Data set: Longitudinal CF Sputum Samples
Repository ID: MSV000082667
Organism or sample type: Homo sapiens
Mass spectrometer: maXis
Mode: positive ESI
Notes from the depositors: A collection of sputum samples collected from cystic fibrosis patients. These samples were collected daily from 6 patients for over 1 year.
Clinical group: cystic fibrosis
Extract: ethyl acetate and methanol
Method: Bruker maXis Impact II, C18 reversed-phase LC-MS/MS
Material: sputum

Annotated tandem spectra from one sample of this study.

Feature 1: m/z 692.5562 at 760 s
strong (>30%): 184.073
medium (5-30%): 560.495 185.075 560.531 283.109 [C14H20O4P+] 193.081 184.111 [C13H14N+] 186.077 165.090 [C10H13O2+] 311.290
Interpretation: Level 3: PC O-30:0 | C38H78NO7P | [M+H]+.

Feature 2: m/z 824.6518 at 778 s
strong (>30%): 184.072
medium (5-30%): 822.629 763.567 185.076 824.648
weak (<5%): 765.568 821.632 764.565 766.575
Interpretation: Level 3: PC O-40:4 | C48H90NO7P | [M+H]+.

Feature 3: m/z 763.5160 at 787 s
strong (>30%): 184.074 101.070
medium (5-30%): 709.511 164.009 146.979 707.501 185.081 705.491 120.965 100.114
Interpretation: No annotation.

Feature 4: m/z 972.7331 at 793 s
strong (>30%): 630.616 [C42H80NO2+] 264.267 [C18H34N+] 631.618
medium (5-30%): 954.727 612.609 632.632 [C42H82NO2+] 955.727 [C54H101NO12+•] 265.274 309.165 614.615
Interpretation: Likely formula C54H101NO13 ([M+H]+, ion C54H102NO13+). Likely class: Sphingolipids. Confidence 0.95.

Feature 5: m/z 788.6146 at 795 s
strong (>30%): 184.072
medium (5-30%): 605.549 [C39H73O4+ loss of C5H14NO4P] 788.616 [C44H87NO8P+ precursor]
weak (<5%): 606.551 185.075 733.511 603.532 731.492
Interpretation: [M+H]+ of PC 36:1, C44H86NO8P (rule-based lipid annotation).

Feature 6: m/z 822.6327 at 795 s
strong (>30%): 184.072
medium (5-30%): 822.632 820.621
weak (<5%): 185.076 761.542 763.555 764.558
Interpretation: Level 3: PC O-40:5 | C48H88NO7P | [M+H]+. Only the total of carbons and double bonds is known.
